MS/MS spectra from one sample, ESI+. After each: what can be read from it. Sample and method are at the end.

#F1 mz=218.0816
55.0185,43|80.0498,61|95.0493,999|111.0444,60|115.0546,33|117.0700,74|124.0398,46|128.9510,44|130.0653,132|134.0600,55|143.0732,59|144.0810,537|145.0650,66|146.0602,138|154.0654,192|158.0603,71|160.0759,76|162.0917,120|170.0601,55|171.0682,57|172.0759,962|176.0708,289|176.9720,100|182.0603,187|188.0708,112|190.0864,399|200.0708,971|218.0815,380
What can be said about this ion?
The ion is C12H12NO3+. Estimated probability 0.99. Retention time: 4.5 min.
Peaks: 55.0185 C3H3O+ | 80.0498 C5H6N+ | 95.0493 C6H7O+ | 111.0444 C6H7O2+ | 117.0700 C9H9+ | 124.0398 C6H6NO2+ | 130.0653 C9H8N+ | 134.0600 C8H8NO+ | 144.0810 C10H10N+ | 145.0650 C10H9O+ | 146.0602 C9H8NO+ | 154.0654 C11H8N+ | 158.0603 C10H8NO+ | 160.0759 C10H10NO+ | 162.0917 C10H12NO+ | 170.0601 C11H8NO+ | 172.0759 C11H10NO+ | 176.0708 C10H10NO2+ | 182.0603 C12H8NO+ | 188.0708 C11H10NO2+ | 190.0864 C11H12NO2+ | 200.0708 C12H10NO2+ | 218.0815 C12H12NO3+ precursor

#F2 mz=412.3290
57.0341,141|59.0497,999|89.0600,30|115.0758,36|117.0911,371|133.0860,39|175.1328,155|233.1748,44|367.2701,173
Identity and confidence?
Likely formula C20H42O7 ([M+NH4]+, ion C20H46NO7+). Likely class: Organooxygen compounds. Estimated probability 0.96. Retention time: 6.7 min.
Peaks: 57.0341 C3H5O+ | 59.0497 C3H7O+ | 117.0911 C6H13O2+ | 175.1328 C9H19O3+ | 367.2701 C18H39O7+
Candidates for C20H42O7 [M+NH4]+, with the chance of each: CCOC(C)COC(C)COC(C)COC(C)COC(C)COC(C)CO (0.24) | CCOCC(C)OCC(C)OCC(C)OCC(C)OCC(C)OCC(C)O (0.20) | other (0.56)

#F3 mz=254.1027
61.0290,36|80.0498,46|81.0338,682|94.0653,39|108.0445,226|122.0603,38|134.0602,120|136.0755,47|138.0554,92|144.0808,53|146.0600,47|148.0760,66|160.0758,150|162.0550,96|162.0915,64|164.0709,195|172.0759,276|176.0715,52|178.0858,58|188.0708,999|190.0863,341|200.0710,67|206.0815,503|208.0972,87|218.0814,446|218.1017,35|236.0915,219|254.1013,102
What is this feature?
Likely formula C12H15NO5 ([M+H]+, ion C12H16NO5+). Estimated probability 0.71. Retention time: 3.5 min.
Peaks: 80.0498 C5H6N+ | 81.0338 C5H5O+ | 108.0445 C6H6NO+ | 134.0602 C8H8NO+ | 136.0755 C8H10NO+ | 138.0554 C7H8NO2+ | 144.0808 C10H10N+ | 146.0600 C9H8NO+ | 148.0760 C9H10NO+ | 160.0758 C10H10NO+ | 162.0550 C9H8NO2+ | 162.0915 C10H12NO+ | 164.0709 C9H10NO2+ | 172.0759 C11H10NO+ | 176.0715 C10H10NO2+ | 178.0858 C10H12NO2+ | 188.0708 C11H10NO2+ | 190.0863 C11H12NO2+ | 200.0710 C12H10NO2+ | 206.0815 C11H12NO3+ | 208.0972 C11H14NO3+ | 218.0814 C12H12NO3+ | 236.0915 C12H14NO4+ | 254.1013 C12H16NO5+ precursor
Candidates for C12H15NO5 [M+H]+, with the chance of each: O=Cc1ccc2n1CC1(CC(O)C(CO)O1)OC2 (0.27) | O=Cc1ccc2n1CC1(CC(O)C(O)CO1)OC2 (0.15) | O=Cc1ccc2n1CC1(CC2)OC(O)C(CO)O1 (0.05) | other (0.53)

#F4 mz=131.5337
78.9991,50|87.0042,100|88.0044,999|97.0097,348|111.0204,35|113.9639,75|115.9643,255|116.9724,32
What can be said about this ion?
Not annotated. Retention time: 5.9 min.

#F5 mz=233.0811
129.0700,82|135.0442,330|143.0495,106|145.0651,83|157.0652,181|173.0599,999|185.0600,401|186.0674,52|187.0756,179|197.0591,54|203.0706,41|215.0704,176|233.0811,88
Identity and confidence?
The ion is C13H13O4+. Likely class: Benzodioxoles. Estimated probability 1.00. Retention time: 6.8 min.
Peaks: 129.0700 C10H9+ | 135.0442 C8H7O2+ | 143.0495 C10H7O+ | 145.0651 C10H9O+ | 157.0652 C11H9O+ | 173.0599 C11H9O2+ | 185.0600 C12H9O2+ | 187.0756 C12H11O2+ | 197.0591 C13H9O2+ | 203.0706 C12H11O3+ | 215.0704 C13H11O3+ | 233.0811 C13H13O4+ precursor

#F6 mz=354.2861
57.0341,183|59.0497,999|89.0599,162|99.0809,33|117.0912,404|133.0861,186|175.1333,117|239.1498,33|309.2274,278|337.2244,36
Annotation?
Likely formula C17H36O6 ([M+NH4]+, ion C17H40NO6+). Estimated probability 0.94. Retention time: 5.9 min.
Peaks: 57.0341 C3H5O+ | 59.0497 C3H7O+ | 89.0599 C4H9O2+ | 117.0912 C6H13O2+ | 133.0861 C6H13O3+ | 175.1333 C9H19O3+ | 309.2274 C15H33O6+
Candidates for C17H36O6 [M+NH4]+, with the chance of each: CCOCC(C)OCC(C)OCC(C)OCC(C)OCC(C)O (0.46) | CCOC(C)COC(C)COC(C)COC(C)COC(C)CO (0.29) | other (0.25)

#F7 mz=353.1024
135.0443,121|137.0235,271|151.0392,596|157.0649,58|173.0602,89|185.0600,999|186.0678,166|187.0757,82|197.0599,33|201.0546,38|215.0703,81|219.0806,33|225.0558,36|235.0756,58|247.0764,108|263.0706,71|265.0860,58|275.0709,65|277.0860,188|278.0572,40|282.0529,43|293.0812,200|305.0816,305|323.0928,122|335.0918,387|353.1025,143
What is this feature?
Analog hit: Sesamin | c1cc2c(cc1C1OCC3C(c4ccc5c(c4)OCO5)OCC13)OCO2 | [M+H-H2O]+ | delta +15.9949 | +O. Ion formula C20H17O6+. The scaffold is a hypothesis. Retention time: 6.8 min.
Peaks: 135.0443 C8H7O2+ | 151.0392 C8H7O3+ | 157.0649 C11H9O+ | 173.0602 C11H9O2+ | 185.0600 C12H9O2+ | 187.0757 C12H11O2+ | 197.0599 C13H9O2+ | 201.0546 C12H9O3+ | 215.0703 C13H11O3+ | 219.0806 C16H11O+ | 225.0558 C14H9O3+ | 235.0756 C16H11O2+ | 247.0764 C17H11O2+ | 263.0706 C17H11O3+ | 265.0860 C17H13O3+ | 275.0709 C18H11O3+ | 277.0860 C18H13O3+ | 293.0812 C18H13O4+ | 305.0816 C19H13O4+ | 323.0928 C19H15O5+ | 335.0918 C20H15O5+ | 353.1025 C20H17O6+ precursor

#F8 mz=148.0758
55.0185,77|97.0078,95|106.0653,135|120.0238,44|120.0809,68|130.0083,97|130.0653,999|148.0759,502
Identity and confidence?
Likely formula C9H9NO ([M+H]+, ion C9H10NO+). Estimated probability 0.75. Retention time: 4.0 min.
Peaks: 55.0185 C3H3O+ | 106.0653 C7H8N+ | 120.0809 C8H10N+ | 130.0653 C9H8N+ | 148.0759 C9H10NO+ precursor

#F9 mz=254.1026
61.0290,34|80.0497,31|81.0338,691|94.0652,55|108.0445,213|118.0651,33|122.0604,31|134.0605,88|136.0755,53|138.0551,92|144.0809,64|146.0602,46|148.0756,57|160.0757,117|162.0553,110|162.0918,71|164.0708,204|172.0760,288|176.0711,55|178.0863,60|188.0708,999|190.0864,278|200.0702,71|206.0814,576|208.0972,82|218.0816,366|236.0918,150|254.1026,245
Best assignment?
Likely formula C12H15NO5 ([M+H]+, ion C12H16NO5+). Estimated probability 0.71. Retention time: 4.1 min.
Peaks: 81.0338 C5H5O+ | 94.0652 C6H8N+ | 108.0445 C6H6NO+ | 134.0605 C8H8NO+ | 136.0755 C8H10NO+ | 138.0551 C7H8NO2+ | 144.0809 C10H10N+ | 146.0602 C9H8NO+ | 148.0756 C9H10NO+ | 160.0757 C10H10NO+ | 162.0553 C9H8NO2+ | 162.0918 C10H12NO+ | 164.0708 C9H10NO2+ | 172.0760 C11H10NO+ | 176.0711 C10H10NO2+ | 178.0863 C10H12NO2+ | 188.0708 C11H10NO2+ | 190.0864 C11H12NO2+ | 200.0702 C12H10NO2+ | 206.0814 C11H12NO3+ | 208.0972 C11H14NO3+ | 218.0816 C12H12NO3+ | 236.0918 C12H14NO4+ | 254.1026 C12H16NO5+ precursor
Candidates for C12H15NO5 [M+H]+, with the chance of each: O=Cc1ccc2n1CC1(CC(O)C(CO)O1)OC2 (0.27) | O=Cc1ccc2n1CC1(CC(O)C(O)CO1)OC2 (0.15) | O=Cc1ccc2n1CC1(CC2)OC(O)C(CO)O1 (0.05) | other (0.53)

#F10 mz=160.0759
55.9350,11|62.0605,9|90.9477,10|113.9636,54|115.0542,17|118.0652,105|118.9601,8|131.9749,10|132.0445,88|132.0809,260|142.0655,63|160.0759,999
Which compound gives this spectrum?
The ion is C10H10NO+. Estimated probability 1.00. Retention time: 4.0 min.
Peaks: 115.0542 C9H7+ | 118.0652 C8H8N+ | 132.0445 C8H6NO+ | 132.0809 C9H10N+ | 142.0655 C10H8N+ | 160.0759 C10H10NO+ precursor

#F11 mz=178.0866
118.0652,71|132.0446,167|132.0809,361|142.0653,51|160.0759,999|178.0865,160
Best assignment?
Likely formula C10H11NO2 ([M+H]+, ion C10H12NO2+). Estimated probability 0.90. Retention time: 3.2 min.
Peaks: 118.0652 C8H8N+ | 132.0446 C8H6NO+ | 132.0809 C9H10N+ | 142.0653 C10H8N+ | 160.0759 C10H10NO+ | 178.0865 C10H12NO2+ precursor
Candidates for C10H11NO2 [M+H]+, with the chance of each: 3-(2-hydroxyethyl)-1,3-dihydroindol-2-one, O=C1Nc2ccccc2C1CCO (0.09) | 3-hydroxy-1,3,4,5-tetrahydro-1-benzazepin-2-one, O=C1Nc2ccccc2CCC1O (0.08) | 3a-Hydroxyfuroindoline, OC12CCOC1Nc1ccccc12 (0.04) | CC1c2ccccc2NC(=O)C1O (in silico) (0.03) | other (0.76)

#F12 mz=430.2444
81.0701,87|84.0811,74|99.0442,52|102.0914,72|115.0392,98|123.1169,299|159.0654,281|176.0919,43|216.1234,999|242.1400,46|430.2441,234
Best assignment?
The ion is C21H36NO8+. Likely class: Carboxylic acids and derivatives. Estimated probability 0.99. Retention time: 4.6 min.
Peaks: 81.0701 C6H9+ | 84.0811 C5H10N+ | 99.0442 C5H7O2+ | 102.0914 C5H12NO+ | 115.0392 C5H7O3+ | 123.1169 C9H15+ | 159.0654 C7H11O4+ | 176.0919 C7H14NO4+ | 216.1234 C10H18NO4+ | 242.1400 C12H20NO4+ | 430.2441 C21H36NO8+ precursor

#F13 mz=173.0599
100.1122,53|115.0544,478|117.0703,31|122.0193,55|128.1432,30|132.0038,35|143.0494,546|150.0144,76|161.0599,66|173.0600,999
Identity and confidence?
The ion is C11H9O2+. Estimated probability 1.00. Retention time: 6.8 min.
Peaks: 115.0544 C9H7+ | 117.0703 C9H9+ | 143.0494 C10H7O+ | 173.0600 C11H9O2+ precursor

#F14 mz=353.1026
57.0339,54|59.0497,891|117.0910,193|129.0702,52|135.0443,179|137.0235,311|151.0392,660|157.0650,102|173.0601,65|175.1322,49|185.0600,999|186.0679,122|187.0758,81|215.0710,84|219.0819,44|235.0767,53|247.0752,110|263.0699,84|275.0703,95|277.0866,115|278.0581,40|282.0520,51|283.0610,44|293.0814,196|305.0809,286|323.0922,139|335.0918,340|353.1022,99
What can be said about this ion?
The ion is C20H17O6+. Estimated probability 1.00. Retention time: 6.1 min.
Peaks: 57.0339 C3H5O+ | 59.0497 C3H7O+ | 129.0702 C10H9+ | 135.0443 C8H7O2+ | 137.0235 C7H5O3+ | 151.0392 C8H7O3+ | 157.0650 C11H9O+ | 173.0601 C11H9O2+ | 185.0600 C12H9O2+ | 186.0679 C12H10O2+• | 187.0758 C12H11O2+ | 215.0710 C13H11O3+ | 235.0767 C16H11O2+ | 247.0752 C17H11O2+ | 263.0699 C17H11O3+ | 275.0703 C18H11O3+ | 277.0866 C18H13O3+ | 283.0610 C16H11O5+ | 293.0814 C18H13O4+ | 305.0809 C19H13O4+ | 323.0922 C19H15O5+ | 335.0918 C20H15O5+ | 353.1022 C20H17O6+ precursor

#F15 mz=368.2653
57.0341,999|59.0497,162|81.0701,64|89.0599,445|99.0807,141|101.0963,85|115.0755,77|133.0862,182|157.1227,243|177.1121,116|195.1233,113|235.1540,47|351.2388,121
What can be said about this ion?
Likely formula C17H34O7 ([M+NH4]+, ion C17H38NO7+). Estimated probability 0.96. Retention time: 6.6 min.
Peaks: 57.0341 C3H5O+ | 59.0497 C3H7O+ | 81.0701 C6H9+ | 89.0599 C4H9O2+ | 99.0807 C6H11O+ | 101.0963 C6H13O+ | 115.0755 C6H11O2+ | 133.0862 C6H13O3+ | 157.1227 C9H17O2+ | 177.1121 C8H17O4+ | 195.1233 C8H19O5+ | 235.1540 C11H23O5+ | 351.2388 C17H35O7+
Candidates for C17H34O7 [M+NH4]+, with the chance of each: C=CCOCC(C)OCC(C)OCCOCCOCCOCCO (in silico) (0.18) | other (0.82)

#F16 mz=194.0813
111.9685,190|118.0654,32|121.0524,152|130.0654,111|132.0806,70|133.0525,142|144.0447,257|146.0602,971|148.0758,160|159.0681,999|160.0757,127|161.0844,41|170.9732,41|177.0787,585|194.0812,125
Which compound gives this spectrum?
Likely formula C10H11NO3 ([M+H]+, ion C10H12NO3+). Estimated probability 0.73. Retention time: 5.7 min.
Peaks: 121.0524 C7H7NO+• | 130.0654 C9H8N+ | 132.0806 C9H10N+ | 133.0525 C8H7NO+• | 144.0447 C9H6NO+ | 146.0602 C9H8NO+ | 148.0758 C9H10NO+ | 159.0681 C10H9NO+• | 177.0787 C10H11NO2+• | 194.0812 C10H12NO3+ precursor

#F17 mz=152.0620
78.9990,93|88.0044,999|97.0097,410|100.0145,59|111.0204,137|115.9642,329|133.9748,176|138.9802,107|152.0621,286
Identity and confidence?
Unknown. Retention time: 5.7 min.

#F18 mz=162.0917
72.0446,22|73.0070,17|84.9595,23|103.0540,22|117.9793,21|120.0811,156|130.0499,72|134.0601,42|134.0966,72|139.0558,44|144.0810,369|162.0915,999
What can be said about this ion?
Likely formula C10H11NO ([M+H]+, ion C10H12NO+). Estimated probability 0.79. Retention time: 4.3 min.
Peaks: 72.0446 C3H6NO+ | 103.0540 C8H7+ | 120.0811 C8H10N+ | 134.0601 C8H8NO+ | 134.0966 C9H12N+ | 144.0810 C10H10N+ | 162.0915 C10H12NO+ precursor

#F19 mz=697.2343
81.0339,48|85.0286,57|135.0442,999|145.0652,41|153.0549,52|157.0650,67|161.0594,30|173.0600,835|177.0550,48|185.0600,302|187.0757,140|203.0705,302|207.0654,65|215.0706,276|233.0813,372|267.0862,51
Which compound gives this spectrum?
The ion is C32H41O17+. Estimated probability 0.98. Retention time: 6.8 min.
Peaks: 81.0339 C5H5O+ | 85.0286 C4H5O2+ | 135.0442 C8H7O2+ | 145.0652 C10H9O+ | 153.0549 C8H9O3+ | 157.0650 C11H9O+ | 173.0600 C11H9O2+ | 177.0550 C10H9O3+ | 185.0600 C12H9O2+ | 187.0757 C12H11O2+ | 203.0705 C12H11O3+ | 207.0654 C11H11O4+ | 215.0706 C13H11O3+ | 233.0813 C13H13O4+ | 267.0862 C13H15O6+

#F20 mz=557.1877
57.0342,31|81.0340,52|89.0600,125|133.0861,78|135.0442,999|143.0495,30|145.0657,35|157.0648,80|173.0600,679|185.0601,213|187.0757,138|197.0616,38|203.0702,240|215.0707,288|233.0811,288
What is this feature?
Best ion formula, uncertain: C25H33O14+. Estimated probability 0.84. Retention time: 6.8 min.
Peaks: 81.0340 C5H5O+ | 89.0600 C4H9O2+ | 133.0861 C6H13O3+ | 135.0442 C8H7O2+ | 157.0648 C11H9O+ | 173.0600 C11H9O2+ | 185.0601 C12H9O2+ | 187.0757 C12H11O2+ | 203.0702 C12H11O3+ | 215.0707 C13H11O3+ | 233.0811 C13H13O4+

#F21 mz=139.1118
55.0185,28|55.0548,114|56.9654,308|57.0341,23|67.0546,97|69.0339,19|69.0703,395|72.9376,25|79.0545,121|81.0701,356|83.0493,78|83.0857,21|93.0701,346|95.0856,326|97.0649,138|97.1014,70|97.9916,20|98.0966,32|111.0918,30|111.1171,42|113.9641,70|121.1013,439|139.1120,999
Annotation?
The ion is C9H15O+. Estimated probability 1.00. Retention time: 5.9 min.
Peaks: 55.0185 C3H3O+ | 55.0548 C4H7+ | 57.0341 C3H5O+ | 67.0546 C5H7+ | 69.0339 C4H5O+ | 69.0703 C5H9+ | 79.0545 C6H7+ | 81.0701 C6H9+ | 83.0493 C5H7O+ | 83.0857 C6H11+ | 93.0701 C7H9+ | 95.0856 C7H11+ | 97.0649 C6H9O+ | 97.1014 C7H13+ | 111.1171 C8H15+ | 121.1013 C9H13+ | 139.1120 C9H15O+ precursor

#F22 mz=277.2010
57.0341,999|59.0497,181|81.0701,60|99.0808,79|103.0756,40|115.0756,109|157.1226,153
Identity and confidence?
Best ion formula, uncertain: C14H29O5+. Estimated probability 0.64. Retention time: 6.8 min.
Peaks: 57.0341 C3H5O+ | 59.0497 C3H7O+ | 81.0701 C6H9+ | 99.0808 C6H11O+ | 115.0756 C6H11O2+ | 157.1226 C9H17O2+

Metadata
Mass spectrometer: Q Exactive
Method: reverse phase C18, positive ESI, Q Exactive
Material: Buns
Extract: methanol-water 1:1
Data set: Burger ingredients common human diet
